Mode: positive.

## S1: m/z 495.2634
327.0779 (11, C18H16O4P+ (loss of C12H24)), 383.1404 (51, C22H24O4P+ (loss of C8H16)), 384.1440 (10), 439.2028 (100, C26H32O4P+ (loss of C4H8)), 440.2063 (23), 495.2655 (85, C30H40O4P+ (precursor))
Result: Ion formula C30H40O4P+; adduct and structure open. Confidence 1.00. Retention 59.2 min.

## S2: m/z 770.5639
93.0694 (6, C7H9+), 95.0850 (9, C7H11+), 109.1007 (7, C8H13+), 121.1007 (6, C9H13+), 184.0730 (21, C5H15NO4P+), 205.1947 (9, C15H25+), 271.2411 (6, C20H31+), 332.2942 (8, C22H38NO+), 341.3042 (85, C21H41O3+), 629.5485 (100, C41H73O4+ (loss of C2H8NO4P))
Result: Ion formula C43H81NO8P+; adduct and structure open. Class: Glycerophospholipids. Confidence 1.00. Retention 59.4 min.

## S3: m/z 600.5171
95.0850 (8, C7H11+), 109.1008 (12, C8H13+), 123.1165 (2), 127.1114 (11, C8H15O+), 165.1634 (2), 183.1740 (17, C12H23O+), 262.2523 (5, C18H32N+), 383.3148 (100, C23H43O4+), 411.3456 (10, C25H47O4+ (loss of C10H23NO2)), 439.3772 (50, C27H51O4+ (loss of C8H19NO2))
Result: [M+NH4]+ of TG 32:0, C35H66O6 (rule-based lipid annotation). Only the total of carbons and double bonds is known. Retention 60.5 min.

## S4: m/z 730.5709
95.0850 (12, C7H11+), 97.1007 (9, C7H13+), 109.1008 (10, C8H13+), 135.1166 (7, C10H15+), 184.0729 (11, C5H15NO4P+), 266.2837 (26, C18H36N+), 313.2730 (22, C19H37O3+), 339.2882 (20, C21H39O3+), 364.2601 (16, C18H39NO4P+), 367.3197 (100, C23H43O3+)
Result: Ion formula C41H81NO7P+; adduct and structure open. Confidence 0.99. Retention 60.7 min.

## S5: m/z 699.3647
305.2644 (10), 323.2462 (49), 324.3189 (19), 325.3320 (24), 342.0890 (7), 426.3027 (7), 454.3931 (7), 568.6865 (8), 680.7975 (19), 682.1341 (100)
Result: Not annotated. Retention 60.7 min.

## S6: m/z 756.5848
95.0850 (5, C7H11+), 109.1008 (3), 135.1166 (3), 184.0731 (5, C5H15NO4P+), 292.2993 (6, C20H38N+), 339.2884 (22, C21H39O3+), 364.2899 (5), 367.3199 (100, C23H43O3+), 390.2758 (17, C20H41NO4P+), 393.3342 (11, C25H45O3+)
Result: Ion formula C43H83NO7P+; adduct and structure open. Class: Glycerophospholipids. Confidence 0.99. Retention 61.1 min.

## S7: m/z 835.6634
146.9815 (36, C2H5NaO4P+), 184.0731 (18), 390.3724 (3), 612.6068 (10, C42H78NO+), 613.6102 (3), 652.5992 (100), 653.6029 (28), 776.5920 (5, C44H84NNaO6P+ (loss of C3H9N))
Result: Likely formula C47H93N2O6P ([M+Na]+, ion C47H93N2NaO6P+). Confidence 0.95. Retention 61.1 min.

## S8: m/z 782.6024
95.0851 (8, C7H11+), 121.1009 (7, C9H13+), 184.0729 (66, C5H15NO4P+), 264.2682 (8, C18H34N+), 358.3095 (26, C24H40NO+), 389.3046 (12, C25H41O3+), 390.3079 (21), 391.3118 (16), 393.3340 (19, C25H45O3+), 641.5852 (100, C43H77O3+ (loss of C2H8NO4P))
Result: Ion formula C45H85NO7P+; adduct and structure open. Confidence 0.99. Retention 61.4 min.

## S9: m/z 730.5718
95.0850 (6, C7H11+), 121.1008 (5, C9H13+), 135.1165 (6, C10H15+), 266.2837 (6, C18H36N+), 294.3145 (9, C20H40N+), 313.2727 (5, C19H37O3+), 339.2883 (100, C21H39O3+), 364.2600 (10, C18H39NO4P+), 367.3197 (67, C23H43O3+), 392.2913 (15, C20H43NO4P+)
Result: Ion formula C41H81NO7P+; adduct and structure open. Confidence 0.99. Retention 61.7 min.

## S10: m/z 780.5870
91.0537 (11, C7H7+), 119.0851 (15, C9H11+), 121.1007 (11, C9H13+), 129.0543 (11, C6H9O3+), 133.1008 (11, C10H13+), 203.1790 (19, C15H23+), 322.3458 (22, C22H44N+), 361.2726 (100, C23H37O3+), 389.3042 (35, C25H41O3+), 420.3228 (42)
Result: Ion formula C45H83NO7P+; adduct and structure open. Confidence 1.00. Retention 61.8 min.

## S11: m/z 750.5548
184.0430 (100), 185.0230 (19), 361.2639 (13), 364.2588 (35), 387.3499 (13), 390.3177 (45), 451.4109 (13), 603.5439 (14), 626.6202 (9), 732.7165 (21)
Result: No confident match or formula. Retention 62.5 min.

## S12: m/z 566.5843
267.2678 (100, C18H35O+), 268.2715 (4), 280.2994 (5, C19H38N+), 294.3151 (4), 298.3102 (3), 300.3256 (5, C19H42NO+), 312.3256 (16, C20H42NO+), 548.5757 (27, C37H74NO+ (loss of H2O)), 549.5790 (4), 566.5859 (48, C37H76NO2+ (precursor))
Result: Likely formula C37H75NO2 ([M+H]+, ion C37H76NO2+). Confidence 0.89. Retention 63.5 min.

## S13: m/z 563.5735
95.0851 (22, C7H11+), 97.1007 (36, C7H13+), 109.1009 (48, C8H13+), 111.1165 (31, C8H15+), 123.1166 (31, C9H15+), 137.1324 (20, C10H17+), 149.1322 (33, C11H17+), 151.1478 (22, C11H19+), 545.5643 (18, C38H73O+ (loss of H2O)), 563.5767 (100, C38H75O2+ (precursor))
Result: Likely formula C38H74O2 ([M+H]+, ion C38H75O2+). Confidence 0.95. Retention 64.4 min.

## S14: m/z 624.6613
296.3308 (11, C20H42N+), 297.3342 (6), 312.3256 (6, C20H42NO+), 352.3933 (8, C24H50N+), 366.3727 (5), 367.3759 (7), 368.3876 (5, C24H50NO+), 605.6420 (10), 606.6534 (13, C41H84NO+ (loss of H2O)), 624.6606 (100, C41H86NO2+ (precursor))
Result: Likely formula C41H85NO2 ([M+H]+, ion C41H86NO2+). Confidence 0.71. Retention 64.6 min.

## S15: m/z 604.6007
252.2683 (12, C17H34N+), 264.2679 (100, C18H34N+), 282.2786 (20, C18H36NO+), 340.3567 (2)
Result: ceramide; Cer 18:1;O2/22:0; C40H79NO3; [M+H-H2O]+. Retention 64.8 min.

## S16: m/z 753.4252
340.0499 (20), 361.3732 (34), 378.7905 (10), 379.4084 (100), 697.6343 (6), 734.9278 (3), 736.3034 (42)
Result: No confident match or formula. Retention 64.9 min.

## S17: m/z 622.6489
296.3306 (2, C20H42N+), 300.3257 (1, C19H42NO+), 310.3101 (2, C20H40NO+), 323.3305 (1, C22H43O+), 352.3931 (2, C24H50N+), 356.3884 (1, C23H50NO+), 366.3725 (2, C24H48NO+), 604.6396 (3, C41H82NO+ (loss of H2O)), 605.6425 (2), 622.6483 (100, C41H84NO2+ (precursor))
Result: Ion formula C41H84NO2+; adduct and structure open. Confidence 0.94. Retention 65.6 min.

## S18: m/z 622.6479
267.2677 (5, C18H35O+), 296.3306 (1, C20H42N+), 310.3099 (3, C20H40NO+), 323.3303 (11, C22H43O+), 352.3929 (2, C24H50N+), 356.3875 (1, C23H50NO+), 366.3721 (2, C24H48NO+), 593.6412 (4), 604.6395 (6, C41H82NO+ (loss of H2O)), 622.6477 (100, C41H84NO2+ (precursor))
Result: Best ion formula, uncertain: C41H84NO2+. Confidence 0.86. Retention 66.4 min.

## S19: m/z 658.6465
252.2682 (12, C17H34N+), 264.2678 (100, C18H34N+), 282.2785 (21, C18H36NO+), 292.2992 (5, C20H38N+), 640.6383 (4), 658.6509 (8, C44H84NO2+ (precursor))
Result: [M+H-H2O]+ of Cer 18:1;O2/26:1, C44H85NO3 (rule-based lipid annotation). Retention 66.5 min.

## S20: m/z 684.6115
95.0850 (12, C7H11+), 97.1007 (2), 109.1008 (11, C8H13+), 123.1165 (4, C9H15+), 183.1740 (18, C12H23O+), 211.2053 (7, C14H27O+), 411.3455 (4, C25H47O4+), 439.3772 (60, C27H51O4+), 467.4080 (100, C29H55O4+), 495.4398 (5, C31H59O4+ (loss of C10H23NO2))
Result: Level 3: TG 38:0 | C41H78O6 | [M+NH4]+. Retention 66.8 min.

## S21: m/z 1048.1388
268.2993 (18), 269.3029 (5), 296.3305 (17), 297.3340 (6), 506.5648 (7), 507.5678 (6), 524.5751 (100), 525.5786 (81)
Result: Unassigned. Retention 67.8 min.

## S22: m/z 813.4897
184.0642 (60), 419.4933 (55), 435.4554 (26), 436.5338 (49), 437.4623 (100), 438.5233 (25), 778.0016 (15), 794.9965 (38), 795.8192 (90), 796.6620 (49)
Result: Not annotated. Retention 68.2 min.

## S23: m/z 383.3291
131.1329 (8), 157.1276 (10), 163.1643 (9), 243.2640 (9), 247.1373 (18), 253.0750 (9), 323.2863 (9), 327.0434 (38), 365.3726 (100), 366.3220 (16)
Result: No annotation. Retention 69.2 min.

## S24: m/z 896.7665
95.0851 (22, C7H11+), 109.1009 (15, C8H13+), 121.1009 (12, C9H13+), 123.1166 (11, C9H15+), 133.1010 (8, C10H13+), 135.1166 (11, C10H15+), 263.2365 (18, C18H31O+), 597.4867 (16, C39H65O4+), 599.5023 (100, C39H67O4+), 601.5176 (16, C39H69O4+)
Result: Level 3: TG 54:6 | C57H98O6 | [M+NH4]+. Sum composition; the individual chains are not resolved. Retention 70.4 min.

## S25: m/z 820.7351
95.0851 (15, C7H11+), 109.1008 (11, C8H13+), 121.1009 (10, C9H13+), 135.1166 (10, C10H15+), 237.2210 (16, C16H29O+), 265.2520 (8, C18H33O+), 521.4554 (54, C33H61O4+), 547.4713 (26, C35H63O4+), 549.4863 (100, C35H65O4+), 575.5021 (40, C37H67O4+)
Result: [M+NH4]+ of TG 48:2, C51H94O6 (rule-based lipid annotation). Retention 70.5 min.

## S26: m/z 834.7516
95.0850 (29, C7H11+), 109.1007 (22, C8H13+), 121.1007 (23, C9H13+), 184.0729 (66), 535.4702 (78, C34H63O4+), 549.4857 (58, C35H65O4+), 561.4865 (47, C36H65O4+), 563.5018 (100, C36H67O4+), 575.5018 (47, C37H67O4+), 589.5176 (23, C38H69O4+)
Result: Lipid: TG 49:2 (C52H96O6, [M+NH4]+). Retention 71.0 min.

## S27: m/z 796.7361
95.0850 (12, C7H11+), 109.1008 (10, C8H13+), 123.1165 (7, C9H15+), 211.2053 (7, C14H27O+), 239.2364 (10, C16H31O+), 495.4399 (9, C31H59O4+), 523.4708 (100, C33H63O4+), 524.4743 (8), 537.4865 (12, C34H65O4+), 551.5021 (53, C35H67O4+)
Result: Level 3: TG 46:0 | C49H94O6 | [M+NH4]+. Retention 71.3 min.

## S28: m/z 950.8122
95.0850 (53, C7H11+), 109.1008 (37, C8H13+), 121.1008 (41, C9H13+), 135.1166 (38, C10H15+), 265.2520 (34, C18H33O+), 601.5181 (34, C39H69O4+), 603.5333 (70, C39H71O4+), 604.5367 (29), 651.5329 (100, C43H71O4+), 652.5369 (44)
Result: triacylglycerol; TG 58:7; C61H104O6; [M+NH4]+. Retention 71.3 min.

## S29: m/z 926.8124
91.0537 (20, C7H7+), 95.0850 (30, C7H11+), 119.0851 (22, C9H11+), 133.1008 (21, C10H13+), 203.1790 (38, C15H23+), 339.2883 (32, C21H39O3+), 341.3041 (34, C21H41O3+), 605.5488 (100, C39H73O4+), 625.5168 (29, C41H69O4+), 627.5330 (24, C41H71O4+)
Result: triacylglycerol; TG 56:5; C59H104O6; [M+NH4]+. Retention 72.1 min.

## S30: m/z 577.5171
95.0850 (57, C7H11+), 97.1007 (25, C7H13+), 109.1008 (40, C8H13+), 121.1008 (21, C9H13+), 123.1165 (19, C9H15+), 135.1166 (23, C10H15+), 149.1322 (12, C11H17+), 239.2364 (13, C16H31O+), 265.2518 (20, C18H33O+), 577.5173 (100, C37H69O4+ (precursor))
Result: Ion formula C37H69O4+; adduct and structure open. Confidence 1.00. Retention 72.2 min.

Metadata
Source: Homo sapiens
Instrument: LTQ Orbitrap Velos
Study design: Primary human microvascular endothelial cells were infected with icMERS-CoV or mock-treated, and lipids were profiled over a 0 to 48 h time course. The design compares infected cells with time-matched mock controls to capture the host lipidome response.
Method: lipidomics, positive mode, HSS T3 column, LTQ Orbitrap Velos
Extract: MPLEx chloroform phase (lipids)
Material: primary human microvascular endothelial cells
Treatment: mock infection
Time: 12 h
Title: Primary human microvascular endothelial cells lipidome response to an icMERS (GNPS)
Tags: omics, lipidomics, MERS-CoV
